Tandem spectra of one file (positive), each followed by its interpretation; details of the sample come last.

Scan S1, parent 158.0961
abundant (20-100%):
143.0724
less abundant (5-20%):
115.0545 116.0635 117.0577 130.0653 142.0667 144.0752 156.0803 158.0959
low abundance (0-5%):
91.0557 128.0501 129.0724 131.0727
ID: Composition C11H12N+; not identified further. May be an in-source fragment. tR 161 s.
Assigned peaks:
m/z 115.0545 C9H7+ (loss of C2H5N)
m/z 130.0653 C9H8N+ (loss of C2H4)
m/z 158.0959 precursor

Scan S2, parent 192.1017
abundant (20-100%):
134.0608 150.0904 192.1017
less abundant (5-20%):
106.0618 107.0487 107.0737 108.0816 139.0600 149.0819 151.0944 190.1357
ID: Composition C11H14NO2+; not identified further. Likely class: Pyridines and derivatives. tR 164 s.
Assigned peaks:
m/z 107.0487 C7H7O+ (loss of C4H7NO)
m/z 108.0816 C7H10N+ (loss of C4H4O2)
m/z 134.0608 C8H8NO+ (loss of C3H6O)
m/z 150.0904 C9H12NO+ (loss of C2H2O)
m/z 192.1017 precursor

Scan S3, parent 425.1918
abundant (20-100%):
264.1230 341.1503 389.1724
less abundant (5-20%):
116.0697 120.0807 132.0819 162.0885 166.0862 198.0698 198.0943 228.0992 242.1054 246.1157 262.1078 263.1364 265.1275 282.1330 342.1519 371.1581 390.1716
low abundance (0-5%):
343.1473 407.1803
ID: Ion C20H29N2O8+, likely [M+H]+ of C20H28N2O8; structure open. Likely class: Carboxylic acids and derivatives. tR 187 s.
Candidates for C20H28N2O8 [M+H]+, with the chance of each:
O=C(CNC(Cc1ccccc1)C(=O)N1CCCC1C(=O)O)C(O)C(O)C(O)CO (in silico), p=19%
O=C(O)C1CCCN1C(=O)C(Cc1ccccc1)NCC1(O)OC(CO)C(O)C1O (in silico), p=4%
not listed, p=77%
Assigned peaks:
m/z 116.0697 C5H10NO2+
m/z 120.0807 C8H10N+
m/z 132.0819 C9H10N+
m/z 166.0862 C9H12NO2+
m/z 198.0943 C6H16NO6+
m/z 228.0992 C14H14NO2+
m/z 262.1078 C14H16NO4+
m/z 263.1364 C14H19N2O3+
m/z 264.1230 C14H18NO4+
m/z 282.1330 C14H20NO5+
m/z 341.1503 C19H21N2O4+ (loss of CH8O4)
m/z 343.1473 C15H23N2O7+ (loss of C5H6O)
m/z 371.1581 C20H23N2O5+ (loss of 3 H2O)
m/z 389.1724 C20H25N2O6+ (loss of 2 H2O)
m/z 407.1803 C20H27N2O7+ (loss of H2O)

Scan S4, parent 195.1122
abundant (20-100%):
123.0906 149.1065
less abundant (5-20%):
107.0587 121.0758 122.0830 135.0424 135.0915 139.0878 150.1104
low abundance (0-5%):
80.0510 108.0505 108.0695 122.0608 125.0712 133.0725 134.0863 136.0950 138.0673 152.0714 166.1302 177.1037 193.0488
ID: Ion C10H15N2O2+, likely [M+H]+ of C10H14N2O2; structure open. Likely class: Diazines. tR 193 s.
Candidates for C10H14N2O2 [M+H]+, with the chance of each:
4-(5,6-dimethylpyrazin-2-yl)butanoic acid, Cc1ncc(CCCC(=O)O)nc1C, p=10%
Cc1cnc(C)c(CCCC(=O)O)n1 (in silico), p=7%
Cc1cnc(CCCC(=O)O)c(C)n1 (in silico), p=4%
not listed, p=79%
Assigned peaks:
m/z 107.0587 C6H7N2+ (loss of C4H8O2)
m/z 121.0758 C7H9N2+ (loss of C3H6O2)
m/z 122.0608 C7H8NO+ (loss of C3H7NO)
m/z 123.0906 C7H11N2+ (loss of C3H4O2)
m/z 135.0424 C8H7O2+ (loss of C2H8N2)
m/z 135.0915 C8H11N2+ (loss of C2H4O2)
m/z 139.0878 C7H11N2O+ (loss of C3H4O)
m/z 149.1065 C9H13N2+ (loss of CH2O2)

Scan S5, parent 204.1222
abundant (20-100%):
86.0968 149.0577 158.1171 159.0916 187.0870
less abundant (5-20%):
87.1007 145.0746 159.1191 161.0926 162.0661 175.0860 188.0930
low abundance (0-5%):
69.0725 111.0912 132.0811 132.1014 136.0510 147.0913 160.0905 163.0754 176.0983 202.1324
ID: Composition C9H18NO4+; not identified further. Likely class: Carboxylic acids and derivatives. tR 201 s.
Assigned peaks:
m/z 86.0968 C5H12N+
m/z 132.0811 C9H10N+ (loss of H8O4)
m/z 158.1171 C8H16NO2+ (loss of CH2O2)

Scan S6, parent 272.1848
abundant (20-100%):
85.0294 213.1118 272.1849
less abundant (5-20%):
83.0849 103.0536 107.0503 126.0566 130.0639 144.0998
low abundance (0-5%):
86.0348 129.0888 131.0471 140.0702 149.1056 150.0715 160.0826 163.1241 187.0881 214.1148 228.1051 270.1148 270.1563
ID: acylcarnitine; CAR 7:1; C14H25NO4; [M+H]+. The chain is known only by its carbons and double bonds. tR 209 s.
Assigned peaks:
m/z 83.0849 C6H11+
m/z 85.0294 C4H5O2+
m/z 103.0536 C8H7+
m/z 107.0503 C7H7O+
m/z 130.0639 C9H8N+
m/z 144.0998 C7H14NO2+
m/z 213.1118 C11H17O4+ (loss of C3H9N)
m/z 272.1849 precursor

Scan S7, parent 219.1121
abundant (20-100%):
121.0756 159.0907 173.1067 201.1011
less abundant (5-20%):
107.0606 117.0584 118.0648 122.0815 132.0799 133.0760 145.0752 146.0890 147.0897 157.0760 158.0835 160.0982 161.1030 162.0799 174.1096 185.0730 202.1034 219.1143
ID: Ion C12H15N2O2+, likely [M+H]+ of C12H14N2O2; structure open. tR 221 s.
Candidates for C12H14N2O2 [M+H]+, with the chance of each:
[5-[(3,6-dimethylpyrazin-2-yl)methyl]furan-2-yl]methanol, Cc1cnc(C)c(Cc2ccc(CO)o2)n1, p=6%
[5-[(3,5-dimethylpyrazin-2-yl)methyl]furan-2-yl]methanol, Cc1cnc(Cc2ccc(CO)o2)c(C)n1, p=5%
not listed, p=89%
Assigned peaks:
m/z 107.0606 C6H7N2+
m/z 118.0648 C8H8N+
m/z 121.0756 C7H9N2+ (loss of C5H6O2)
m/z 132.0799 C9H10N+ (loss of C3H5NO2)
m/z 133.0760 C8H9N2+ (loss of C4H6O2)
m/z 145.0752 C9H9N2+ (loss of C3H6O2)
m/z 147.0897 C9H11N2+ (loss of C3H4O2)
m/z 157.0760 C10H9N2+ (loss of C2H6O2)
m/z 159.0907 C10H11N2+ (loss of C2H4O2)
m/z 173.1067 C11H13N2+ (loss of CH2O2)
m/z 201.1011 C12H13N2O+ (loss of H2O)
m/z 219.1143 precursor

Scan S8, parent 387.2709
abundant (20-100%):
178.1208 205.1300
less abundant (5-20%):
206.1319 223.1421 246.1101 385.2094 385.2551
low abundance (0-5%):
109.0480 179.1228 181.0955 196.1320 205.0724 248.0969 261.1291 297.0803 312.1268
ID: Composition C20H36N4NaO2+; not identified further. tR 248 s.
Assigned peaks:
m/z 205.1300 C10H18N2NaO+
m/z 261.1291 C11H18N4NaO2+

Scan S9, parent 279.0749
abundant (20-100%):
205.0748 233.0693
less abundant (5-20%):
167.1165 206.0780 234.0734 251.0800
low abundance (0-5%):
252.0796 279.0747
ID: Ion C16H11N2O3+, likely [M+H]+ of C16H10N2O3; structure open. tR 309 s.
Candidates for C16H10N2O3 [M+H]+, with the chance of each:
1-(furan-3-yl)-9H-pyrido[3,4-b]indole-3-carboxylic acid, O=C(O)c1cc2c([nH]c3ccccc32)c(-c2ccoc2)n1, p=17%
Dehydroxymethylflazine, O=C(O)c1cc2c([nH]c3ccccc32)c(-c2ccco2)n1, p=15%
not listed, p=68%
Assigned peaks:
m/z 205.0748 C14H9N2+ (loss of C2H2O3)
m/z 233.0693 C15H9N2O+ (loss of CH2O2)
m/z 251.0800 C15H11N2O2+ (loss of CO)
m/z 279.0747 precursor

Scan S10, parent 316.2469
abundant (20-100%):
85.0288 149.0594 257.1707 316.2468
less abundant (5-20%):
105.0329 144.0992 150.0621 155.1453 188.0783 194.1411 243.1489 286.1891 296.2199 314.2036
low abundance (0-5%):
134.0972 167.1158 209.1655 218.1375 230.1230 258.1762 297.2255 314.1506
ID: Level 3: CAR 10:0 | C17H33NO4 | [M+H]+. tR 327 s.
Assigned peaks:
m/z 85.0288 C4H5O2+
m/z 105.0329 C7H5O+
m/z 134.0972 C9H12N+
m/z 149.0594 C9H9O2+
m/z 218.1375 C10H20NO4+ (loss of C7H14)
m/z 257.1707 C14H25O4+ (loss of C3H9N)
m/z 316.2468 precursor

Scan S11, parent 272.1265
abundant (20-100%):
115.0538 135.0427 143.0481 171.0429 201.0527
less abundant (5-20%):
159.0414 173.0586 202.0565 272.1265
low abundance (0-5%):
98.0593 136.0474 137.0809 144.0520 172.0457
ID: Neutral formula C16H17NO3 ([M+H]+); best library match Piperyline, SMILES C(C=Cc1ccc2c(c1)OCO2)=CC(=O)N1CCCC1. (Organoheterocyclic compounds / Benzodioxoles). tR 336 s.
Assigned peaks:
m/z 98.0593 C5H8NO+ (piece *C(=O)N1CCCC1)
m/z 115.0538 C9H7+
m/z 135.0427 C8H7O2+
m/z 143.0481 C10H7O+
m/z 159.0414 C10H7O2+
m/z 171.0429 C11H7O2+
m/z 173.0586 C11H9O2+ (piece *C=CC=Cc1ccc2c(c1)OCO2)
m/z 201.0527 C12H9O3+ (piece *C(=O)C=CC=Cc1ccc2c(c1)OCO2)
m/z 272.1265 precursor

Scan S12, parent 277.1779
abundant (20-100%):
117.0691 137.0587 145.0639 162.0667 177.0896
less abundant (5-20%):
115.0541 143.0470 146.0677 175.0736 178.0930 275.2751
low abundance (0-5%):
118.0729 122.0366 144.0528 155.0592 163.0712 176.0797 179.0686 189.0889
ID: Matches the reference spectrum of 6-Gingerol. Formula C17H26O4, ion [M+H-H2O]+, structure CCCCCC(O)CC(=O)CCc1ccc(O)c(OC)c1. No standard was run, so an isomer is possible. Class: Benzenoids > Phenols. tR 345 s.
Assigned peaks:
m/z 115.0541 C9H7+
m/z 117.0691 C9H9+
m/z 137.0587 C8H9O2+
m/z 143.0470 C10H7O+
m/z 145.0639 C10H9O+
m/z 175.0736 C11H11O2+
m/z 177.0896 C11H13O2+
m/z 189.0889 C12H13O2+ (loss of C5H12O)

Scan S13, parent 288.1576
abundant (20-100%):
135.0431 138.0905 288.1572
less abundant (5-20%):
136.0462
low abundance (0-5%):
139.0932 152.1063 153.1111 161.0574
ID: Level 2: Piperanine | C17H21NO3 | [M+H]+ | O=C(C=CCCc1ccc2c(c1)OCO2)N1CCCCC1. Compound class: Benzodioxoles. tR 358 s.
Assigned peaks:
m/z 135.0431 C8H7O2+ methylenedioxybenzyl or methoxybenzoyl
m/z 138.0905 C8H12NO+ (piece *C=CC(=O)N1CCCCC1)
m/z 152.1063 C9H14NO+ (piece *CC=CC(=O)N1CCCCC1)
m/z 161.0574 C10H9O2+
m/z 288.1572 precursor

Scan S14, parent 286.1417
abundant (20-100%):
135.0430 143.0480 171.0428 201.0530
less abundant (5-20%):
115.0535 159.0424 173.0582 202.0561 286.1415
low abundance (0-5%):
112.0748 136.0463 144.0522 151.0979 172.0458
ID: Level 2: Piperine | C17H19NO3 | [M+H]+ | O=C(C=CC=Cc1ccc2c(c1)OCO2)N1CCCCC1. (Alkaloids and derivatives). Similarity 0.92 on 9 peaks. tR 363 s.
Assigned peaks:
m/z 112.0748 C6H10NO+ (piece *C(=O)N1CCCCC1)
m/z 115.0535 C9H7+
m/z 135.0430 C8H7O2+
m/z 143.0480 C10H7O+
m/z 159.0424 C10H7O2+
m/z 171.0428 C11H7O2+
m/z 173.0582 C11H9O2+ (piece *C=CC=Cc1ccc2c(c1)OCO2)
m/z 201.0530 C12H9O3+ (piece *C(=O)C=CC=Cc1ccc2c(c1)OCO2)
m/z 286.1415 precursor

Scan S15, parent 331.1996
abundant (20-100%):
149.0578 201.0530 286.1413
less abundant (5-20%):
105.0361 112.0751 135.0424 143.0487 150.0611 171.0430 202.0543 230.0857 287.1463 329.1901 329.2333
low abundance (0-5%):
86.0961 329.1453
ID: Ion C19H27N2O3+, likely [M+H]+ of C19H26N2O3; structure open. Likely class: Benzodioxoles. tR 364 s.
Assigned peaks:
m/z 86.0961 C5H12N+
m/z 112.0751 C6H10NO+
m/z 135.0424 C8H7O2+
m/z 143.0487 C10H7O+
m/z 149.0578 C9H9O2+
m/z 171.0430 C11H7O2+
m/z 201.0530 C12H9O3+
m/z 286.1413 C17H20NO3+ (loss of C2H7N)

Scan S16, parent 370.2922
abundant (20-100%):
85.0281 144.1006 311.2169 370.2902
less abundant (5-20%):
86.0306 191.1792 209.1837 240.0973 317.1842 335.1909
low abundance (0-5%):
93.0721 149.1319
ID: [M+H]+ of CAR 14:1, C21H39NO4 (rule-based lipid annotation). tR 385 s.
Assigned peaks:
m/z 85.0281 C4H5O2+
m/z 144.1006 C7H14NO2+
m/z 149.1319 C11H17+
m/z 191.1792 C14H23+
m/z 311.2169 C18H31O4+ (loss of C3H9N)
m/z 370.2902 precursor

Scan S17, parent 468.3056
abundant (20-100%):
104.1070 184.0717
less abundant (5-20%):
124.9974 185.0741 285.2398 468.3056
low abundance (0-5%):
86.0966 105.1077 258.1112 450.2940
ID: LPC 14:0, C22H46NO7P, [M+H]+; lysophosphatidylcholine by its class-specific fragments. Branching and the place of the chain on the backbone are not determined. tR 385 s.
Assigned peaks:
m/z 104.1070 C5H14NO+
m/z 124.9974 C2H6O4P+
m/z 184.0717 C5H15NO4P+
m/z 285.2398 C17H33O3+
m/z 450.2940 C22H45NO6P+ (loss of H2O)
m/z 468.3056 precursor

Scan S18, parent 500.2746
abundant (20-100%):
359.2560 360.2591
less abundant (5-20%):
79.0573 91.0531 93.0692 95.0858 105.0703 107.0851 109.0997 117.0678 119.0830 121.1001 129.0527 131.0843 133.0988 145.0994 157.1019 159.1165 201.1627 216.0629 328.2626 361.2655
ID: lysophosphatidylethanolamine; LPE 20:5; C25H42NO7P; [M+H]+. tR 387 s.
Assigned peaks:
m/z 91.0531 C7H7+
m/z 93.0692 C7H9+
m/z 95.0858 C7H11+
m/z 105.0703 C8H9+
m/z 107.0851 C8H11+
m/z 109.0997 C8H13+
m/z 117.0678 C9H9+
m/z 119.0830 C9H11+
m/z 121.1001 C9H13+
m/z 129.0527 C6H9O3+
m/z 131.0843 C10H11+
m/z 133.0988 C10H13+
m/z 145.0994 C11H13+
m/z 157.1019 C12H13+
m/z 159.1165 C12H15+
m/z 201.1627 C15H21+
m/z 328.2626 C22H34NO+
m/z 359.2560 C23H35O3+

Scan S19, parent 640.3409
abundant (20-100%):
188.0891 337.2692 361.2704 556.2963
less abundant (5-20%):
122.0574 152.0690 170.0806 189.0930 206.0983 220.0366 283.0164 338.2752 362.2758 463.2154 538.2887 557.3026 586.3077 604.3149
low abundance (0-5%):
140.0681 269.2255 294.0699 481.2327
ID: Ion C29H55NO12P+, likely [M+H]+ of C29H54NO12P; structure open. Likely class: Glycerophospholipids. tR 398 s.
Candidates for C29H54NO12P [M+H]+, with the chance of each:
CCCCCC=CCC=CCCCCCCCC(=O)OCC(O)COP(=O)(O)OCCNCC1(O)OCC(O)C(O)C1O, p=44%
CCCCCC=CCC=CCCCCCCCC(=O)OC(CO)COP(=O)(O)OCCNCC1(O)OCC(O)C(O)C1O, p=27%
Hexosyl LPE 18:2, CCCCCC=CCC=CCCCCCCCC(=O)OC(CO)COP(=O)(O)OCCNC1OC(CO)C(O)C(O)C1O, p=6%
not listed, p=23%
Assigned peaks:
m/z 140.0681 C7H10NO2+
m/z 152.0690 C8H10NO2+
m/z 170.0806 C8H12NO3+
m/z 188.0891 C8H14NO4+
m/z 269.2255 C20H29+
m/z 337.2692 C21H37O3+
m/z 361.2704 C23H37O3+
m/z 481.2327 C18H42O12P+
m/z 556.2963 C28H47NO8P+ (loss of CH8O4)
m/z 586.3077 C29H49NO9P+ (loss of 3 H2O)
m/z 604.3149 C29H51NO10P+ (loss of 2 H2O)

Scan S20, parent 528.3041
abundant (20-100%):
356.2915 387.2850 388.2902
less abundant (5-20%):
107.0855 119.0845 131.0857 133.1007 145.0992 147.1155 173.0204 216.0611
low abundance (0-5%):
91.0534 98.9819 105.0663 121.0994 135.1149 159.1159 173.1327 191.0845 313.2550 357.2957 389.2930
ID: Fragments are those of a lysophosphatidylethanolamine. Mass fits LPE 22:5, C27H46NO7P, as [M+H]+. Double-bond position and branching are not determined. tR 418 s.
Assigned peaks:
m/z 91.0534 C7H7+
m/z 98.9819 H4O4P+
m/z 107.0855 C8H11+
m/z 119.0845 C9H11+
m/z 121.0994 C9H13+
m/z 131.0857 C10H11+
m/z 133.1007 C10H13+
m/z 135.1149 C10H15+
m/z 145.0992 C11H13+
m/z 147.1155 C11H15+
m/z 159.1159 C12H15+
m/z 173.1327 C13H17+
m/z 191.0845 C15H11+
m/z 216.0611 C5H15NO6P+
m/z 356.2915 C24H38NO+
m/z 387.2850 C25H39O3+

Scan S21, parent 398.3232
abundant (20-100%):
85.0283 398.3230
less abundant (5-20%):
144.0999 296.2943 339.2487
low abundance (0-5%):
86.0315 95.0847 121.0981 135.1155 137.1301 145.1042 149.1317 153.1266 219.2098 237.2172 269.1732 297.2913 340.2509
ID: [M+H]+ of CAR 16:1, C23H43NO4 (rule-based lipid annotation). tR 419 s.
Assigned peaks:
m/z 85.0283 C4H5O2+
m/z 135.1155 C10H15+
m/z 144.0999 C7H14NO2+
m/z 296.2943 C19H38NO+
m/z 339.2487 C20H35O4+ (loss of C3H9N)
m/z 398.3230 precursor

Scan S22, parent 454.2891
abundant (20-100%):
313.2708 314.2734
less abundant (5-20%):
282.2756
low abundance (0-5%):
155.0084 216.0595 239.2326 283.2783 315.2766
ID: Level 3: LPE 16:0 | C21H44NO7P | [M+H]+. Branching and the place of the chain on the backbone are not determined. tR 419 s.
Assigned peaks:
m/z 282.2756 C18H36NO+
m/z 313.2708 C19H37O3+

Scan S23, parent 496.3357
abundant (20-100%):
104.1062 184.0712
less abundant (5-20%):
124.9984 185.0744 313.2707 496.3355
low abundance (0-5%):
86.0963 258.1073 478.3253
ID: Fragments are those of a lysophosphatidylcholine. Mass fits LPC 16:0, C24H50NO7P, as [M+H]+. tR 422 s.
Assigned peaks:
m/z 104.1062 C5H14NO+
m/z 124.9984 C2H6O4P+
m/z 184.0712 C5H15NO4P+
m/z 313.2707 C19H37O3+
m/z 478.3253 C24H49NO6P+ (loss of H2O)
m/z 496.3355 precursor

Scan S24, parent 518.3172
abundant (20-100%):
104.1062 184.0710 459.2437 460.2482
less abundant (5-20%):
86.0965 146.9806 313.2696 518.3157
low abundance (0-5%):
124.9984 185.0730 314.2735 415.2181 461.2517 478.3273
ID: Composition C24H50NNaO7P+; not identified further. Likely class: Glycerophospholipids. tR 423 s.
Assigned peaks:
m/z 86.0965 C5H12N+
m/z 104.1062 C5H14NO+
m/z 146.9806 C2H5NaO4P+
m/z 313.2696 C19H37O3+
m/z 459.2437 C21H41NaO7P+ (loss of C3H9N)

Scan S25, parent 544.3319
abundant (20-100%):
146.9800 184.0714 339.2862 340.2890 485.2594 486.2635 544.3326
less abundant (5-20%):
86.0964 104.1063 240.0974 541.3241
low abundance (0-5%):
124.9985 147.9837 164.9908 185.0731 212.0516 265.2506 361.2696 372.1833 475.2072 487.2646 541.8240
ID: Ion C26H52NNaO7P+, likely [M+Na]+ of C26H52NO7P; structure open. Likely class: Glycerophospholipids. tR 426 s.
Assigned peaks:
m/z 86.0964 C5H12N+
m/z 104.1063 C5H14NO+
m/z 146.9800 C2H5NaO4P+
m/z 164.9908 C2H7NaO5P+
m/z 485.2594 C23H43NaO7P+ (loss of C3H9N)

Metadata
Source given for the study: food metagenome
Acquired on: maXis
Study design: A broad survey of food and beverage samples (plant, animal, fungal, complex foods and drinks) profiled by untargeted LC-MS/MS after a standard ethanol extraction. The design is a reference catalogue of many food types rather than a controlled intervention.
Run details: setting: solid material, frozen; extract: ethanol-water (19:1); material: Beef_shortribs_cooked_NS_as_to_fat_eaten; method: C18 reverse phase UHPLC, ESI positive, Bruker maXis impact HD
Data set: GFOP - Food - Beverage - Data set 1
Keywords: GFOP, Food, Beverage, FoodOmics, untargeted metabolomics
